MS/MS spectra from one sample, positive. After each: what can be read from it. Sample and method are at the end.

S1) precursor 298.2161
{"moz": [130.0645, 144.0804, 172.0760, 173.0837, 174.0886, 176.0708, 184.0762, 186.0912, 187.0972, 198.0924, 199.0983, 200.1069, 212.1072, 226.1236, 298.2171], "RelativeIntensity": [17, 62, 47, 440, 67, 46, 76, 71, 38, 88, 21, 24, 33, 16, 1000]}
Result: C20H28NO+; most likely C20H27NO as [M+H]+. No structure assigned. Likely class: Quinolines and derivatives. Confidence 0.97. Retention 12.2 min.
Peaks: 144.0804: C10H10N+; 172.0760: C11H10NO+; 173.0837: C11H11NO+•; 184.0762: C12H10NO+; 186.0912: C12H12NO+; 200.1069: C13H14NO+ loss of C7H14; 212.1072: C14H14NO+ loss of C6H14; 298.2171: precursor
Chance of each structure for C20H27NO [M+H]+: 2-dec-2-enyl-3-methyl-1H-quinolin-4-one, CCCCCCCC=CCc1[nH]c2ccccc2c(=O)c1C (in silico) 8%; 3-ethyl-2-non-2-enyl-1H-quinolin-4-one, CCCCCCC=CCc1[nH]c2ccccc2c(=O)c1CC 7%; 1,3-dimethyl-2-[(E)-non-2-enyl]quinolin-4-one, CCCCCCC=CCc1c(C)c(=O)c2ccccc2n1C 4%; not listed 81%

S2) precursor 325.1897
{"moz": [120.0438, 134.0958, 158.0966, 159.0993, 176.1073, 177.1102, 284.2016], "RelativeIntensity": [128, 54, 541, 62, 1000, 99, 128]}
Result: The ion is C20H25N2O2+. Confidence 0.99. Retention 12.4 min.
Peaks: 120.0438: C7H6NO+; 134.0958: C9H12N+; 158.0966: C11H12N+; 176.1073: C11H14NO+

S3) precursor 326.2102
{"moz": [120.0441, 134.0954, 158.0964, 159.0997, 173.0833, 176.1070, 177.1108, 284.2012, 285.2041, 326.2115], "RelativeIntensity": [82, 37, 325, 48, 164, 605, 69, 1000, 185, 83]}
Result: C21H28NO2+; most likely C21H27NO2 as [M+H]+. No structure assigned. Confidence 0.82. Retention 12.1 min.
Peaks: 120.0441: C7H6NO+; 158.0964: C11H12N+; 173.0833: C11H11NO+•; 176.1070: C11H14NO+; 284.2012: C19H26NO+ loss of C2H2O; 326.2115: precursor

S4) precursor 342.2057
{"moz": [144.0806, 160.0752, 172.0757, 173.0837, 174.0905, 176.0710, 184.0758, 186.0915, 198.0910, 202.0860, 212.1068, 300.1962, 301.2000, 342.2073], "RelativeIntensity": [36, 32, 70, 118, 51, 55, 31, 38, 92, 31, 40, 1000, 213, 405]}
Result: The ion is C21H28NO3+. Likely class: Quinolines and derivatives. Confidence 0.94. Retention 12.4 min.
Peaks: 172.0757: C11H10NO+; 173.0837: C11H11NO+•; 174.0905: C11H12NO+; 176.0710: C10H10NO2+; 198.0910: C13H12NO+; 300.1962: C19H26NO2+ loss of C2H2O; 342.2073: precursor

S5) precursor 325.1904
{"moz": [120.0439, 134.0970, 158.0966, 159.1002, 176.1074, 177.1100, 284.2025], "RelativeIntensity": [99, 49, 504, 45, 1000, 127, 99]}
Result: The ion is C20H25N2O2+. Confidence 0.99. Retention 12.3 min.
Peaks: 120.0439: C7H6NO+; 134.0970: C9H12N+; 158.0966: C11H12N+; 176.1074: C11H14NO+

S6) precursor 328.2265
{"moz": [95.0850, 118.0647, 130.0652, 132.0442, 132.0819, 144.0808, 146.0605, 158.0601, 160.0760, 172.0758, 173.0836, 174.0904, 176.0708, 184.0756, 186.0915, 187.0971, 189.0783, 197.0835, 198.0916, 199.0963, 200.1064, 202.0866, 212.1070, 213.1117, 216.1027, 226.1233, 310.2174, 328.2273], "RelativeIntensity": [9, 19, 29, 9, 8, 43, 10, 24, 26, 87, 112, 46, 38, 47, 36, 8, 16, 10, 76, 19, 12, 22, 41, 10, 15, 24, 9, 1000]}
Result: Ion C21H30NO2+; neutral C21H29NO2, RDBE 8; structure open. Retention 12.4 min.
Peaks: 95.0850: C7H11+; 118.0647: C8H8N+; 130.0652: C9H8N+; 132.0442: C8H6NO+; 144.0808: C10H10N+; 146.0605: C9H8NO+; 158.0601: C10H8NO+; 160.0760: C10H10NO+; 172.0758: C11H10NO+; 173.0836: C11H11NO+•; 174.0904: C11H12NO+; 176.0708: C10H10NO2+; 184.0756: C12H10NO+; 186.0915: C12H12NO+; 189.0783: C11H11NO2+•; 198.0916: C13H12NO+; 200.1064: C13H14NO+; 202.0866: C12H12NO2+; 212.1070: C14H14NO+; 328.2273: precursor

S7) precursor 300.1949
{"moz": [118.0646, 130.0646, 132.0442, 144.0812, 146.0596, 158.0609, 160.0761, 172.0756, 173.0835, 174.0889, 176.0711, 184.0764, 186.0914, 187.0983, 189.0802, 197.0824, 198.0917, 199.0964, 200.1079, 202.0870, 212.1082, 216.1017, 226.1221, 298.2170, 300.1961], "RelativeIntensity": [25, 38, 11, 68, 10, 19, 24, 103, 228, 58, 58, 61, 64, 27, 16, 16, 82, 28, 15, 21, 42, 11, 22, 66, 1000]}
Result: The ion is C19H26NO2+. Likely class: Quinolines and derivatives. Confidence 1.00. Retention 12.4 min.
Peaks: 118.0646: C8H8N+; 130.0646: C9H8N+; 132.0442: C8H6NO+; 144.0812: C10H10N+; 146.0596: C9H8NO+; 160.0761: C10H10NO+; 172.0756: C11H10NO+; 173.0835: C11H11NO+•; 176.0711: C10H10NO2+; 186.0914: C12H12NO+; 187.0983: C12H13NO+•; 198.0917: C13H12NO+; 216.1017: C13H14NO2+ loss of C6H12; 226.1221: C15H16NO+ loss of C4H10O; 300.1961: precursor

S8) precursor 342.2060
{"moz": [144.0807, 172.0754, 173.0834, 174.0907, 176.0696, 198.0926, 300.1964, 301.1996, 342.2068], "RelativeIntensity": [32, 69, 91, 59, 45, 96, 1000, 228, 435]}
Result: The ion is C21H28NO3+. Likely class: Quinolines and derivatives. Confidence 0.94. Retention 12.4 min.
Peaks: 172.0754: C11H10NO+; 174.0907: C11H12NO+; 176.0696: C10H10NO2+; 300.1964: C19H26NO2+ loss of C2H2O; 342.2068: precursor

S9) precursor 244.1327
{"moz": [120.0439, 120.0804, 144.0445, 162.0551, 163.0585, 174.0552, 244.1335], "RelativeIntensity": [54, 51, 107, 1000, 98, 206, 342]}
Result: The ion is C15H18NO2+. Confidence 1.00. Retention 12.4 min.
Peaks: 120.0439: C7H6NO+; 120.0804: C8H10N+; 144.0445: C9H6NO+; 162.0551: C9H8NO2+ loss of C6H10; 174.0552: C10H8NO2+ loss of C5H10; 244.1335: precursor

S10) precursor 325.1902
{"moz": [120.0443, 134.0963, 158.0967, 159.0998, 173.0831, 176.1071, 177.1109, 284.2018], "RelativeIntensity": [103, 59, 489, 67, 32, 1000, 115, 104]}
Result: The ion is C20H25N2O2+. Confidence 0.99. Retention 12.3 min.
Peaks: 120.0443: C7H6NO+; 134.0963: C9H12N+; 158.0967: C11H12N+; 176.1071: C11H14NO+

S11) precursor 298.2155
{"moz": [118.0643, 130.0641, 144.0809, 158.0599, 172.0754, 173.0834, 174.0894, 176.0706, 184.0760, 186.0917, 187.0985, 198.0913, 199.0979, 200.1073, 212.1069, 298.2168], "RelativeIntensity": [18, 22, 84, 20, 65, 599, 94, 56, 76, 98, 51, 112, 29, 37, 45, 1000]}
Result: C20H28NO+; most likely C20H27NO as [M+H]+. No structure assigned. Likely class: Quinolines and derivatives. Confidence 0.97. Retention 12.3 min.
Peaks: 144.0809: C10H10N+; 172.0754: C11H10NO+; 173.0834: C11H11NO+•; 184.0760: C12H10NO+; 186.0917: C12H12NO+; 198.0913: C13H12NO+; 200.1073: C13H14NO+ loss of C7H14; 212.1069: C14H14NO+ loss of C6H14; 298.2168: precursor
Chance of each structure for C20H27NO [M+H]+: 2-dec-2-enyl-3-methyl-1H-quinolin-4-one, CCCCCCCC=CCc1[nH]c2ccccc2c(=O)c1C (in silico) 8%; 3-ethyl-2-non-2-enyl-1H-quinolin-4-one, CCCCCCC=CCc1[nH]c2ccccc2c(=O)c1CC 7%; 1,3-dimethyl-2-[(E)-non-2-enyl]quinolin-4-one, CCCCCCC=CCc1c(C)c(=O)c2ccccc2n1C 4%; not listed 81%

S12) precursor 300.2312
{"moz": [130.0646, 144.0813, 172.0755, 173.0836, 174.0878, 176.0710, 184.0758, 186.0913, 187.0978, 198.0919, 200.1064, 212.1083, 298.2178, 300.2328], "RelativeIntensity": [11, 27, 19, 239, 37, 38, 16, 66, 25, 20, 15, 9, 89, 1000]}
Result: C20H30NO+; most likely C20H29NO as [M+H]+. No structure assigned. Likely class: Quinolines and derivatives. Confidence 0.99. Retention 12.3 min.
Peaks: 130.0646: C9H8N+; 144.0813: C10H10N+; 172.0755: C11H10NO+; 173.0836: C11H11NO+•; 186.0913: C12H12NO+; 187.0978: C12H13NO+•; 200.1064: C13H14NO+; 300.2328: precursor
Chance of each structure for C20H29NO [M+H]+: 2-decyl-3-methyl-1H-quinolin-4-one, CCCCCCCCCCc1[nH]c2ccccc2c(=O)c1C (in silico) 19%; 2-Undecyl-4(1H)-quinolinone, CCCCCCCCCCCc1cc(=O)c2ccccc2[nH]1 4%; CCCCCCCCCCc1cc(OC)c2ccccc2n1 4%; 2-(6,7-dimethyloctyl)-3-methyl-1H-quinolin-4-one, Cc1c(CCCCCC(C)C(C)C)[nH]c2ccccc2c1=O 4%; 1-methyl-2-n-decylquinolin-4(1h)-one, CCCCCCCCCCc1cc(=O)c2ccccc2n1C 3%; not listed 66%

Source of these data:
Organism or sample type: Burkholderia thailandensis
Mass spectrometer: impact II
Study design: Reference dataset of bacterial culture extracts contributed to the microbeMASST library. It includes Burkholderia thailandensis isolates grown in culture and Vibrio coralliilyticus and Pseudoalteromonas strains isolated from coral. Culture medium blanks are included.
Extract: ethyl acetate (100%)
Material: bacterial culture extract
Tags: microbeMAAST, Burkholderia, Virbrio
Repository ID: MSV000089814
